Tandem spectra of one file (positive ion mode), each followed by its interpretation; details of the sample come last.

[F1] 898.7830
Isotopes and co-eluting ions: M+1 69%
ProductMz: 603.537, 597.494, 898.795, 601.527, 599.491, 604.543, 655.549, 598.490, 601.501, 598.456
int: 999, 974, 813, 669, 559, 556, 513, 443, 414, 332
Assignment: The ion is C57H104NO6+. Likely class: Glycerolipids. Eluted at 522 s. Energy setting: 20.
Annotated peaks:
- 598.456 C38H62O5+•
- 599.491 C38H65NO4+•
- 603.537 C39H71O4+
- 604.543 C39H72O4+•
- 898.795 precursor

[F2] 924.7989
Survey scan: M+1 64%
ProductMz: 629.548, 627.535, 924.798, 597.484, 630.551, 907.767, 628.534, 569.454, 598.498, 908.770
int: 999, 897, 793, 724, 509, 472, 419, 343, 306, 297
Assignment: The ion is C59H106NO6+. Likely class: Glycerolipids. Eluted at 523 s. Energy setting: 20.
Annotated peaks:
- 569.454 C37H61O4+
- 598.498 C39H66O4+•
- 627.535 C41H71O4+
- 629.548 C41H73O4+
- 908.770 C58H102NO6+ (loss of CH4)
- 924.798 precursor

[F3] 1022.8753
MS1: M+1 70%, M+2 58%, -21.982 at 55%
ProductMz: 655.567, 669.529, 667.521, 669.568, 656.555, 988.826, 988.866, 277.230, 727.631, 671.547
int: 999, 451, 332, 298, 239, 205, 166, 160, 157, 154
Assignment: Not annotated. Eluted at 508 s. Energy setting: 20.

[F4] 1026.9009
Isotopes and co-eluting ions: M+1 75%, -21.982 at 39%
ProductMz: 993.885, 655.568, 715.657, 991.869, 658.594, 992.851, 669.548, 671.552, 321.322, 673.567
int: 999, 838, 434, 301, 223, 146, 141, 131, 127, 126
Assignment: Unassigned. Eluted at 521 s. Energy setting: 20.

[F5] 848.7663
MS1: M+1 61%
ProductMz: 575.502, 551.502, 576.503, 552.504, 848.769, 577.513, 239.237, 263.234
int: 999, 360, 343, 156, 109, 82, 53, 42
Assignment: triacylglycerol; TG 50:2; C53H98O6; [M+NH4]+. Sum composition; the individual chains are not resolved. Eluted at 526 s. Energy setting: 20.
Annotated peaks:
- 239.237 C16H31O+
- 551.502 C35H67O4+
- 575.502 C37H67O4+
- 848.769 precursor

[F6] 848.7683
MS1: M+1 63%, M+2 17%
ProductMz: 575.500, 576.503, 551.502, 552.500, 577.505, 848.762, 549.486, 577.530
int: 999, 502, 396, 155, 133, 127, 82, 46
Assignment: Lipid: TG 50:2 (C53H98O6, [M+NH4]+). Eluted at 525 s. Energy setting: 20.
Annotated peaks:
- 549.486 C35H65O4+
- 551.502 C35H67O4+
- 552.500 C34H66NO4+
- 575.500 C37H67O4+
- 848.762 precursor

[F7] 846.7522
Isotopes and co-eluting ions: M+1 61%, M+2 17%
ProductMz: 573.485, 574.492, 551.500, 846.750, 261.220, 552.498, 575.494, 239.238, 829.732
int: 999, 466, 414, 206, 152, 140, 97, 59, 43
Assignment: triacylglycerol; TG 50:3; C53H96O6; [M+NH4]+. Eluted at 509 s. Energy setting: 20.
Annotated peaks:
- 239.238 C16H31O+
- 261.220 C18H29O+
- 552.498 C34H66NO4+
- 573.485 C37H65O4+
- 574.492 C37H66O4+•
- 829.732 C53H97O6+ (loss of NH3)
- 846.750 precursor

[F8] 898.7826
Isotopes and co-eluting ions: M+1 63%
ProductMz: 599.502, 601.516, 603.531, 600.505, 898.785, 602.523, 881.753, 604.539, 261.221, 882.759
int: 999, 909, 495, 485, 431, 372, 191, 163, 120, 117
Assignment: [M+NH4]+ of TG 54:5, C57H100O6 (rule-based lipid annotation). Eluted at 514 s. Energy setting: 20.
Annotated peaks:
- 261.221 C18H29O+
- 599.502 C39H67O4+
- 601.516 C39H69O4+
- 602.523 C39H70O4+•
- 882.759 C56H100NO6+ (loss of CH4)
- 898.785 precursor

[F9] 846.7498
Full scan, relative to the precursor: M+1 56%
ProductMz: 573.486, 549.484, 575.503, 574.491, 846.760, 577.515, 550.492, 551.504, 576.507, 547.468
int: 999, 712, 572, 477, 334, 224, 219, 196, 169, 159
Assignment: Level 3: TG 50:3 | C53H96O6 | [M+NH4]+. Eluted at 505 s. Energy setting: 20.
Annotated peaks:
- 549.484 C35H65O4+
- 551.504 C35H67O4+
- 573.486 C37H65O4+
- 575.503 C37H67O4+
- 846.760 precursor

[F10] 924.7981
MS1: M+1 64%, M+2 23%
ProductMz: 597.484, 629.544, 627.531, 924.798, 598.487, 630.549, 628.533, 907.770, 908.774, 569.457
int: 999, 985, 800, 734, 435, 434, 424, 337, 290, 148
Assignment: The ion is C59H106NO6+. Likely class: Glycerolipids. Eluted at 522 s. Energy setting: 20.
Annotated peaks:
- 569.457 C37H61O4+
- 597.484 C39H65O4+
- 627.531 C41H71O4+
- 628.533 C40H70NO4+
- 907.770 C59H103O6+ (loss of NH3)
- 908.774 C58H102NO6+ (loss of CH4)
- 924.798 precursor

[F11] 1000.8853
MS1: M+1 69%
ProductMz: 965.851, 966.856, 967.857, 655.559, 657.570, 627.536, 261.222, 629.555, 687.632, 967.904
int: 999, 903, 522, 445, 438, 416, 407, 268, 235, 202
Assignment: The ion is C63H118NO7+. Eluted at 504 s. Energy setting: 20.
Annotated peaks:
- 261.222 C18H29O+
- 627.536 C41H71O4+
- 687.632 C45H83O4+
- 965.851 C63H113O6+ (loss of H2O + NH3)
- 966.856 C63H114O6+•
- 967.857 C62H113NO6+•

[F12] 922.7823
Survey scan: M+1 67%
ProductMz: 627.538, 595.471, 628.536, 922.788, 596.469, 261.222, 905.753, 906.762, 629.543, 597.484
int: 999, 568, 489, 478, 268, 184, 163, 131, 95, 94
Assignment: The ion is C59H104NO6+. Likely class: Glycerolipids. Eluted at 502 s. Energy setting: 20.
Annotated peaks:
- 261.222 C18H29O+
- 595.471 C39H63O4+
- 596.469 C38H62NO4+
- 597.484 C39H65O4+
- 627.538 C41H71O4+
- 906.762 C59H102O6+•
- 922.788 precursor

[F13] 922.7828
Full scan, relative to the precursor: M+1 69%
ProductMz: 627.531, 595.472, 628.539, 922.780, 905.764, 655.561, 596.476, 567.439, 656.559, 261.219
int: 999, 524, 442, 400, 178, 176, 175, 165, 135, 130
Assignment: triacylglycerol; TG 56:7; C59H100O6; [M+NH4]+. Eluted at 505 s. Energy setting: 20.
Annotated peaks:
- 567.439 C37H59O4+
- 595.472 C39H63O4+
- 627.531 C41H71O4+
- 656.559 C42H74NO4+
- 905.764 C59H101O6+ (loss of NH3)
- 922.780 precursor

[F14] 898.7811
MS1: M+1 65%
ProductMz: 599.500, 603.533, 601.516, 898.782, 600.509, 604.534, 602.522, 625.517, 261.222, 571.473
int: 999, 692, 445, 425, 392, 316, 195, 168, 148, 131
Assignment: The ion is C57H104NO6+. Likely class: Glycerolipids. Eluted at 517 s. Energy setting: 20.
Annotated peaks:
- 261.222 C18H29O+
- 571.473 C37H63O4+
- 599.500 C39H67O4+
- 600.509 C39H68O4+•
- 601.516 C39H69O4+
- 603.533 C39H71O4+
- 625.517 C41H69O4+
- 898.782 precursor

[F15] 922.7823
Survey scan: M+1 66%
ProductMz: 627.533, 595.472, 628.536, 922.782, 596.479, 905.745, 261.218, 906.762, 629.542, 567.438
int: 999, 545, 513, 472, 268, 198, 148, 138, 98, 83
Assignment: Lipid: TG 56:7 (C59H100O6, [M+NH4]+). Eluted at 504 s. Energy setting: 20.
Annotated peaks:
- 567.438 C37H59O4+
- 595.472 C39H63O4+
- 596.479 C39H64O4+•
- 627.533 C41H71O4+
- 906.762 C59H102O6+•
- 922.782 precursor

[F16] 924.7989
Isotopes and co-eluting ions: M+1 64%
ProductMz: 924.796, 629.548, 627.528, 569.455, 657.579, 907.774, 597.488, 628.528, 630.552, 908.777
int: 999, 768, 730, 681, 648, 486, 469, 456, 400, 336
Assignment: The ion is C59H106NO6+. Likely class: Glycerolipids. Eluted at 525 s. Energy setting: 20.
Annotated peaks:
- 569.455 C37H61O4+
- 597.488 C39H65O4+
- 628.528 C40H70NO4+
- 629.548 C41H73O4+
- 657.579 C43H77O4+
- 907.774 C59H103O6+ (loss of NH3)
- 924.796 precursor

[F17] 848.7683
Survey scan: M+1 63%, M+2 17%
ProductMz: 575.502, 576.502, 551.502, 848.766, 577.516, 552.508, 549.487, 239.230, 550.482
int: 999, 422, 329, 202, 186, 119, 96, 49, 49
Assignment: The ion is C53H102NO6+. Likely class: Glycerolipids. Eluted at 524 s. Energy setting: 20.
Annotated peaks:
- 549.487 C35H65O4+
- 550.482 C34H64NO4+
- 551.502 C35H67O4+
- 575.502 C37H67O4+
- 576.502 C36H66NO4+
- 577.516 C37H69O4+
- 848.766 precursor

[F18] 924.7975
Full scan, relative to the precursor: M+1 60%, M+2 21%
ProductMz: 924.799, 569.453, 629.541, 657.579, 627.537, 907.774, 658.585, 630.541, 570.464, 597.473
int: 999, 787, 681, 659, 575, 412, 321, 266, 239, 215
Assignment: The ion is C59H106NO6+. Likely class: Glycerolipids. Eluted at 526 s. Energy setting: 20.
Annotated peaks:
- 569.453 C37H61O4+
- 570.464 C37H62O4+•
- 597.473 C38H63NO4+•
- 627.537 C41H71O4+
- 629.541 C40H71NO4+•
- 657.579 C43H77O4+
- 907.774 C59H103O6+ (loss of NH3)
- 924.799 precursor

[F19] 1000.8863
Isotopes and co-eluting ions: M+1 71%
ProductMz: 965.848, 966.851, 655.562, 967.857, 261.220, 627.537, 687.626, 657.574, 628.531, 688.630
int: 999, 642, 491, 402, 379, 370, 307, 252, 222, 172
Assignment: The ion is C63H118NO7+. Eluted at 502 s. Energy setting: 20.
Annotated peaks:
- 261.220 C18H29O+
- 627.537 C41H71O4+
- 628.531 C40H70NO4+
- 687.626 C45H83O4+
- 965.848 C63H113O6+ (loss of H2O + NH3)
- 966.851 C62H112NO6+ (loss of CH6O)
- 967.857 C62H113NO6+•

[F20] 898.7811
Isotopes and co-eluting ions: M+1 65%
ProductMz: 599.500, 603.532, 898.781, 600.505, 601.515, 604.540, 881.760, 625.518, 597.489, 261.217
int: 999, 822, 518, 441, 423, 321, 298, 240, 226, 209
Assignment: Lipid: TG 54:5 (C57H100O6, [M+NH4]+). Eluted at 518 s. Energy setting: 20.
Annotated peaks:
- 597.489 C39H65O4+
- 599.500 C39H67O4+
- 603.532 C39H71O4+
- 604.540 C39H72O4+•
- 625.518 C41H69O4+
- 881.760 C57H101O6+ (loss of NH3)
- 898.781 precursor

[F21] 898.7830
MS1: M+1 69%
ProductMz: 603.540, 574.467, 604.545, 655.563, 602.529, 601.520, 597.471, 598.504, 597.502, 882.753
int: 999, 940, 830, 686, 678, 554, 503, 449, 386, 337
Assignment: The ion is C57H104NO6+. Likely class: Glycerolipids. Eluted at 523 s. Energy setting: 20.
Annotated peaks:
- 598.504 C35H68NO6+
- 601.520 C39H69O4+
- 602.529 C39H70O4+•
- 604.545 C39H72O4+•
- 655.563 C43H75O4+
- 882.753 C56H100NO6+ (loss of CH4)

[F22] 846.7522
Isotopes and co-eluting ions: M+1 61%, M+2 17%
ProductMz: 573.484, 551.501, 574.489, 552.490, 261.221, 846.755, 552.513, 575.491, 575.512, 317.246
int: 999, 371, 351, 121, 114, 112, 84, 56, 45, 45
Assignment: Level 3: TG 50:3 | C53H96O6 | [M+NH4]+. Sum composition; the individual chains are not resolved. Eluted at 510 s. Energy setting: 20.
Annotated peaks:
- 261.221 C18H29O+
- 317.246 C21H33O2+
- 551.501 C35H67O4+
- 573.484 C37H65O4+
- 846.755 precursor

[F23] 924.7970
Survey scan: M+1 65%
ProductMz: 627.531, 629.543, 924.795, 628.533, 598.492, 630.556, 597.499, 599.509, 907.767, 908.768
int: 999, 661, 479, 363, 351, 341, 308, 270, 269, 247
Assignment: The ion is C59H106NO6+. Likely class: Glycerolipids. Eluted at 518 s. Energy setting: 20.
Annotated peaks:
- 627.531 C41H71O4+
- 630.556 C41H74O4+•
- 908.768 C58H102NO6+ (loss of CH4)
- 924.795 precursor

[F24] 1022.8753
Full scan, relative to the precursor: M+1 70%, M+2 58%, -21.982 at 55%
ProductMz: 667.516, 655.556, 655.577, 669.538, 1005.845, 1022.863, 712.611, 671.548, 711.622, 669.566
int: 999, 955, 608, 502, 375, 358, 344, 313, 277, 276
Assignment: Unassigned. Eluted at 508 s. Energy setting: 20.

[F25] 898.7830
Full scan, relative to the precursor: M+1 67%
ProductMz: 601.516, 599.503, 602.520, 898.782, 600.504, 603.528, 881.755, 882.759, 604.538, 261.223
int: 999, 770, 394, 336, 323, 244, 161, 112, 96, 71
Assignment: Lipid: TG 54:5 (C57H100O6, [M+NH4]+). Eluted at 512 s. Energy setting: 20.
Annotated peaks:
- 599.503 C39H67O4+
- 601.516 C39H69O4+
- 881.755 C57H101O6+ (loss of NH3)
- 882.759 C56H100NO6+ (loss of CH4)
- 898.782 precursor

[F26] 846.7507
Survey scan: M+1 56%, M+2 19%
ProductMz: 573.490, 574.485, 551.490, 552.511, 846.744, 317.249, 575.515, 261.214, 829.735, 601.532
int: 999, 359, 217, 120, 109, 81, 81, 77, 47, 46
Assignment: The ion is C53H100NO6+. Likely class: Glycerolipids. Eluted at 513 s. Energy setting: 20.
Annotated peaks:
- 317.249 C21H33O2+
- 573.490 C37H65O4+
- 574.485 C36H64NO4+

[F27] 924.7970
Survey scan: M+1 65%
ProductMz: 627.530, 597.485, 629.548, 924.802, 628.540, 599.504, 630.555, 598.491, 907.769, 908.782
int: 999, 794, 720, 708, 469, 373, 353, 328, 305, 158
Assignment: Lipid: TG 56:6 (C59H102O6, [M+NH4]+). Only the total of carbons and double bonds is known. Eluted at 519 s. Energy setting: 20.
Annotated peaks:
- 597.485 C39H65O4+
- 599.504 C39H67O4+
- 628.540 C41H72O4+•
- 629.548 C41H73O4+
- 630.555 C41H74O4+•
- 908.782 C59H104O6+•
- 924.802 precursor

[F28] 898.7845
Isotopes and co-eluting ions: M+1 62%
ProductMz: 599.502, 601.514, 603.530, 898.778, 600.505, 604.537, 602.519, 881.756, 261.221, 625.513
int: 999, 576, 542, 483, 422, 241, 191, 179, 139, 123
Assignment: triacylglycerol; TG 54:5; C57H100O6; [M+NH4]+. Eluted at 516 s. Energy setting: 20.
Annotated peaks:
- 261.221 C18H29O+
- 599.502 C39H67O4+
- 881.756 C57H101O6+ (loss of NH3)
- 898.778 precursor

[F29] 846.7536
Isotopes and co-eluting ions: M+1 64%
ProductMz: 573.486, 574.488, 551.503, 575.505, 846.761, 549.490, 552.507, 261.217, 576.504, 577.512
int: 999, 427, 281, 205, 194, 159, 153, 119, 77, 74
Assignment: triacylglycerol; TG 50:3; C53H96O6; [M+NH4]+. Eluted at 506 s. Energy setting: 20.
Annotated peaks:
- 549.490 C35H65O4+
- 551.503 C35H67O4+
- 573.486 C37H65O4+
- 575.505 C37H67O4+
- 846.761 precursor

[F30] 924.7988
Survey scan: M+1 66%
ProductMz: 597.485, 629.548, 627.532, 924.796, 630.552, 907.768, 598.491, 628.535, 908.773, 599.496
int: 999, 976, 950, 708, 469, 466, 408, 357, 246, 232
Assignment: The ion is C59H106NO6+. Likely class: Glycerolipids. Eluted at 520 s. Energy setting: 20.
Annotated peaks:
- 597.485 C39H65O4+
- 627.532 C41H71O4+
- 629.548 C41H73O4+
- 908.773 C58H102NO6+ (loss of CH4)
- 924.796 precursor

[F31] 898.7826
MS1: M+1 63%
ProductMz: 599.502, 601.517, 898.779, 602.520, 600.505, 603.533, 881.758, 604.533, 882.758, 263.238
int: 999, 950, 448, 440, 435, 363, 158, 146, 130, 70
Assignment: Level 3: TG 54:5 | C57H100O6 | [M+NH4]+. Only the total of carbons and double bonds is known. Eluted at 513 s. Energy setting: 20.
Annotated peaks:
- 263.238 C18H31O+
- 599.502 C39H67O4+
- 601.517 C39H69O4+
- 603.533 C39H71O4+
- 604.533 C38H70NO4+
- 881.758 C57H101O6+ (loss of NH3)
- 882.758 C56H100NO6+ (loss of CH4)
- 898.779 precursor

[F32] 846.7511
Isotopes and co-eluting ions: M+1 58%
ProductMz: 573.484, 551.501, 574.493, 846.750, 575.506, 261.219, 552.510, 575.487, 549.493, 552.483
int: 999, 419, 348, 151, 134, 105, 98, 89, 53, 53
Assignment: [M+NH4]+ of TG 50:3, C53H96O6 (rule-based lipid annotation). Eluted at 507 s. Energy setting: 20.
Annotated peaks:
- 551.501 C35H67O4+
- 573.484 C37H65O4+
- 574.493 C37H66O4+•
- 575.506 C37H67O4+
- 846.750 precursor

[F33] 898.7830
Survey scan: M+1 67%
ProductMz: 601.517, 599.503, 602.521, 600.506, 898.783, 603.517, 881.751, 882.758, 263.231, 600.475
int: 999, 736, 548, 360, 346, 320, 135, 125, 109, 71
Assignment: [M+NH4]+ of TG 54:5, C57H100O6 (rule-based lipid annotation). Eluted at 512 s. Energy setting: 20.
Annotated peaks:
- 599.503 C39H67O4+
- 601.517 C39H69O4+
- 882.758 C56H100NO6+ (loss of CH4)
- 898.783 precursor

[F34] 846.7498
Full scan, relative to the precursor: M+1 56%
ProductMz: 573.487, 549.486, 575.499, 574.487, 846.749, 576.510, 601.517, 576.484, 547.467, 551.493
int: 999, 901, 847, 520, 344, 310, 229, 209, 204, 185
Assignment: [M+NH4]+ of TG 50:3, C53H96O6 (rule-based lipid annotation). Eluted at 504 s. Energy setting: 20.
Annotated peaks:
- 549.486 C35H65O4+
- 573.487 C37H65O4+
- 576.510 C37H68O4+•
- 601.517 C39H69O4+
- 846.749 precursor

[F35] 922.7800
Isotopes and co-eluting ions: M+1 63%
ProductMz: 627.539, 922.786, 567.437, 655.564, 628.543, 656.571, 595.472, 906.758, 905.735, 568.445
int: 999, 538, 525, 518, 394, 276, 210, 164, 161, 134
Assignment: triacylglycerol; TG 56:7; C59H100O6; [M+NH4]+. Eluted at 507 s. Energy setting: 20.
Annotated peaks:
- 568.445 C37H60O4+•
- 595.472 C39H63O4+
- 655.564 C43H75O4+
- 656.571 C43H76O4+•
- 906.758 C58H100NO6+ (loss of CH4)
- 922.786 precursor

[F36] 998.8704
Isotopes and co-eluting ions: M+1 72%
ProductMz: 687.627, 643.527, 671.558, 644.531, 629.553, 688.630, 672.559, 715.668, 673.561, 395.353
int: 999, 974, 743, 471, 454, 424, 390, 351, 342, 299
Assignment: The ion is C63H116NO7+. Likely class: Glycerolipids. Eluted at 527 s. Energy setting: 20.
Annotated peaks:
- 395.353 C25H47O3+
- 629.553 C41H73O4+
- 643.527 C41H71O5+
- 671.558 C43H75O5+
- 672.559 C42H74NO5+
- 673.561 C42H75NO5+•
- 687.627 C45H83O4+

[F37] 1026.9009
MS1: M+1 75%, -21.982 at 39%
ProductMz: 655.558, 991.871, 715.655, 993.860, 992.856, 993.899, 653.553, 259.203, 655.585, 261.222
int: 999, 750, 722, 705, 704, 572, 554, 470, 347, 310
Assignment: No annotation. Eluted at 520 s. Energy setting: 20.

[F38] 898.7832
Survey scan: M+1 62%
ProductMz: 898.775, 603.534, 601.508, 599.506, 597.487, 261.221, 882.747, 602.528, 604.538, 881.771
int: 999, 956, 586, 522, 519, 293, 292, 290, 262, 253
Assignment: The ion is best explained as C57H104NO6+. Eluted at 520 s. Energy setting: 20.
Annotated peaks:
- 261.221 C18H29O+
- 597.487 C39H65O4+
- 599.506 C39H67O4+
- 601.508 C38H67NO4+•
- 602.528 C39H70O4+•
- 603.534 C39H71O4+
- 898.775 precursor

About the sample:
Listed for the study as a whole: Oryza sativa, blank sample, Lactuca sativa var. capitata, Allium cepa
Mass spectrometer: Waters Xevo G2 Q-Tof
Run details: tissue: seed; organism: Brassica napus
Data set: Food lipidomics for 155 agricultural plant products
